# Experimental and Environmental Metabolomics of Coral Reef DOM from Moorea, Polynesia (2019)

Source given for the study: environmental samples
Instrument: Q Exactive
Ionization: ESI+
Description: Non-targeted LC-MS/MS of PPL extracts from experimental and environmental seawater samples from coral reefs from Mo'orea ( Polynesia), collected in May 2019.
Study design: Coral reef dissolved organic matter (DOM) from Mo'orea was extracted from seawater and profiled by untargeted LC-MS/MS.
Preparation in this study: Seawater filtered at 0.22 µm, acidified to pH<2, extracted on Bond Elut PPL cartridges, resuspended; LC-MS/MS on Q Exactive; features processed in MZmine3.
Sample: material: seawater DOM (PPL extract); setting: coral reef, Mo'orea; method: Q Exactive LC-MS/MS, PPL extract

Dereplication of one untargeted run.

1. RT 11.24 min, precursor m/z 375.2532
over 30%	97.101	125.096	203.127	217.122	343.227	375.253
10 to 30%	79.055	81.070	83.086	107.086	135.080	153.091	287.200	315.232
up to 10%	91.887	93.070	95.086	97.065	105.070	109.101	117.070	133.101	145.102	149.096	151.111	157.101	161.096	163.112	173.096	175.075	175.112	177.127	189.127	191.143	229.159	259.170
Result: Composition C23H35O4+; not identified further.
Assigned peaks: 375.253: precursor; 343.227: C22H31O3+ (CH4O lost); 315.232: C21H31O2+ (C2H4O2 lost); 287.200: C19H27O2+ (C4H8O2 lost); 229.159: C16H21O+; 217.122: C14H17O2+; 203.127: C10H19O4+; 191.143: C13H19O+; 189.127: C13H17O+; 177.127: C12H17O+; 175.112: C12H15O+; 175.075: C11H11O2+; 163.112: C11H15O+; 157.101: C12H13+; 153.091: C9H13O2+; 149.096: C10H13O+; 145.102: C11H13+; 135.080: C9H11O+; 133.101: C10H13+; 125.096: C8H13O+; 109.101: C8H13+; 107.086: C8H11+; 97.101: C7H13+; 97.065: C6H9O+; 95.086: C7H11+; 93.070: C7H9+; 83.086: C6H11+; 81.070: C6H9+; 79.055: C6H7+

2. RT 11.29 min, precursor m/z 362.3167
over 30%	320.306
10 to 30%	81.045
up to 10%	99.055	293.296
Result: Ion C22H40N3O+; neutral C22H39N3O, RDBE 5; structure open.
Assigned peaks: 320.306: C20H38N3+ (C2H2O lost); 293.296: C19H37N2+ (C3H3NO lost); 99.055: C4H7N2O+; 81.045: C4H5N2+

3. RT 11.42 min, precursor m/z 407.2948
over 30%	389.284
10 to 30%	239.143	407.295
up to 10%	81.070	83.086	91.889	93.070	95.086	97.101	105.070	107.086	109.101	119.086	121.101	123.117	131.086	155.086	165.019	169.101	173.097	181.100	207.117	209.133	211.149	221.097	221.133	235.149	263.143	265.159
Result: Best ion formula, uncertain: C28H39O2+.
Assigned peaks: 407.295: precursor; 389.284: C28H37O+ (H2O lost); 265.159: C19H21O+; 263.143: C19H19O+; 239.143: C17H19O+; 221.133: C17H17+; 211.149: C16H19+; 209.133: C16H17+; 207.117: C16H15+; 181.100: C14H13+; 173.097: C12H13O+; 155.086: C12H11+; 131.086: C10H11+; 123.117: C9H15+; 119.086: C9H11+; 109.101: C8H13+; 107.086: C8H11+; 105.070: C8H9+; 97.101: C7H13+; 95.086: C7H11+; 93.070: C7H9+; 83.086: C6H11+; 81.070: C6H9+

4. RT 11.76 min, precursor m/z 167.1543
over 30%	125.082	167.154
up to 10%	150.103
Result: Not annotated.

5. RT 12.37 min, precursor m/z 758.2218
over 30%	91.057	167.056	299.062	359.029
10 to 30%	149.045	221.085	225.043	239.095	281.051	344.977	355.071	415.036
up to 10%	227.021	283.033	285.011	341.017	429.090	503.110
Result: Unknown.

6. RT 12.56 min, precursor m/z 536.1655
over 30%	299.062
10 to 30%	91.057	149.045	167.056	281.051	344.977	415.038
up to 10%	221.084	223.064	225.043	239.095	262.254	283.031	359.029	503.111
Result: No confident match or formula.

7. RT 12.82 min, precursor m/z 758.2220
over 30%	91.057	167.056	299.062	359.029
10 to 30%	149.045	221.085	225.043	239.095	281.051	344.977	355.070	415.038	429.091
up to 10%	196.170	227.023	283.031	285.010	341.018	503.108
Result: Not annotated.

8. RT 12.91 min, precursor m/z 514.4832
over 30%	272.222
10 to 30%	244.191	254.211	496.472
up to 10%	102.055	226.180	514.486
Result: C31H64NO4+; most likely C31H63NO4 as [M+H]+. No structure assigned.
Assigned peaks: 514.486: precursor; 496.472: C31H62NO3+ (H2O lost); 272.222: C15H30NO3+; 254.211: C15H28NO2+; 244.191: C13H26NO3+; 102.055: C4H8NO2+

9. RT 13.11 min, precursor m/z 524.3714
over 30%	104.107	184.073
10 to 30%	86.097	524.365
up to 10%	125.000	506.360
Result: Level 3: LPC 18:0 | C26H54NO7P | [M+H]+.
Assigned peaks: 506.360: C26H53NO6P+ (H2O lost); 184.073: C5H15NO4P+; 125.000: C2H6O4P+; 104.107: C5H14NO+; 86.097: C5H12N+
